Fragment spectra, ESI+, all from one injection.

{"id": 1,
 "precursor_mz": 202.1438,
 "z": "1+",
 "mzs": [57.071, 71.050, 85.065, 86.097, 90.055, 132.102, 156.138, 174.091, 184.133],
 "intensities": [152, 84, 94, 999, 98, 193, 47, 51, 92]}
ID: Ion C10H20NO3+, likely [M+H]+ of C10H19NO3; structure open. Likely class: Carboxylic acids and derivatives. (p = 0.99). Observed at 2.7 min.
Peak formulas, by exact mass: m/z 57.071 C4H9+ | m/z 71.050 C4H7O+ | m/z 85.065 C5H9O+ | m/z 86.097 C5H12N+ | m/z 90.055 C3H8NO2+ | m/z 132.102 C6H14NO2+ loss of C4H6O | m/z 156.138 C9H18NO+ loss of CH2O2 | m/z 184.133 C10H18NO2+ loss of H2O

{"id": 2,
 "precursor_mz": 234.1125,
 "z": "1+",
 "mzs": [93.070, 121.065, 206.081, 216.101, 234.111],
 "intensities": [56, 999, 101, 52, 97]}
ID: Composition C13H16NO3+; not identified further. (p = 1.00). Observed at 2.7 min.
Peak formulas, by exact mass: m/z 93.070 C7H9+ | m/z 121.065 C8H9O+ | m/z 206.081 C11H12NO3+ loss of C2H4 | m/z 216.101 C13H14NO2+ loss of H2O | m/z 234.111 C13H16NO3+ (precursor)

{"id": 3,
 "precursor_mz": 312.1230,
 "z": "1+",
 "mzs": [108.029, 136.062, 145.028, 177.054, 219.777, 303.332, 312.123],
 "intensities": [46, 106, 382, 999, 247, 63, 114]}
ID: Composition C18H18NO4+; not identified further. (p = 1.00). Observed at 2.7 min.
Ranked candidates: N-trans-Feruloyloctopamine, COc1cc(C=CC(=O)NCC(O)c2ccc(O)cc2)ccc1O as [M+H-H2O]+ (0.30) | Feruloyl dehydrotyramine, COc1cc(C=CC(=O)NC=Cc2ccc(O)cc2)ccc1O as [M+H]+ (in silico) (0.03) | something else (0.67)
Peak formulas, by exact mass: m/z 108.029 C2H6NO4+ | m/z 136.062 C4H10NO4+ | m/z 145.028 C9H5O2+ | m/z 177.054 C10H9O3+ | m/z 312.123 C18H18NO4+ (precursor)

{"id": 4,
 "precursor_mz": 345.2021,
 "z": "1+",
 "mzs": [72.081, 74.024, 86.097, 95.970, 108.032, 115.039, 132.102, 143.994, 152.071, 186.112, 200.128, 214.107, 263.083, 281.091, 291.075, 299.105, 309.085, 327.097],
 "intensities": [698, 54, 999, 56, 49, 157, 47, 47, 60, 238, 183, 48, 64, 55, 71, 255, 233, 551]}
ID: Ion C16H29N2O6+, likely [M+H]+ of C16H28N2O6; structure open. Likely class: Carboxylic acids and derivatives. (p = 0.98). Observed at 2.7 min.
Peak formulas, by exact mass: m/z 72.081 C4H10N+ | m/z 74.024 C2H4NO2+ | m/z 86.097 C5H12N+ | m/z 115.039 C5H7O3+ | m/z 132.102 C6H14NO2+ | m/z 143.994 C4H2NO5+ | m/z 152.071 C8H10NO2+ | m/z 186.112 C9H16NO3+ | m/z 200.128 C10H18NO3+ | m/z 214.107 C10H16NO4+

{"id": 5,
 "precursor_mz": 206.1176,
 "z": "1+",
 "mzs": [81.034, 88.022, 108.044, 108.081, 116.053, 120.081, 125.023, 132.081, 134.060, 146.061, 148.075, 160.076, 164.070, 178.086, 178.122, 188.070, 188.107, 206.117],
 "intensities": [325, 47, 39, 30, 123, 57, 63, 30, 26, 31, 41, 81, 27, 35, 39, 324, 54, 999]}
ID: Composition C12H16NO2+; not identified further. (p = 0.94). Observed at 2.7 min.
Peak formulas, by exact mass: m/z 81.034 C5H5O+ | m/z 108.044 C6H6NO+ loss of C6H10O | m/z 108.081 C7H10N+ loss of C5H6O2 | m/z 120.081 C8H10N+ loss of C4H6O2 | m/z 132.081 C9H10N+ loss of C3H6O2 | m/z 134.060 C8H8NO+ loss of C4H8O | m/z 146.061 C9H8NO+ loss of C3H8O | m/z 148.075 C9H10NO+ loss of C3H6O | m/z 160.076 C10H10NO+ loss of C2H6O | m/z 164.070 C9H10NO2+ loss of C3H6 | m/z 178.086 C10H12NO2+ loss of C2H4 | m/z 188.107 C12H14NO+ loss of H2O | m/z 206.117 C12H16NO2+ (precursor)

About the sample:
Listed for the study as a whole: Botrytis cinerea, Bacillus subtilis
Mass spectrometer: Q Exactive HF
Study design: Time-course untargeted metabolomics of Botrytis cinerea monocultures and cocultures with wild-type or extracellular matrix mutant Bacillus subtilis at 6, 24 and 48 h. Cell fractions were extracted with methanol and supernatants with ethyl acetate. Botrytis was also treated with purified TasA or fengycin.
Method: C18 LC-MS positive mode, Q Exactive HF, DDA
Dataset: Botrytis-Bacillus - Interaction
Repository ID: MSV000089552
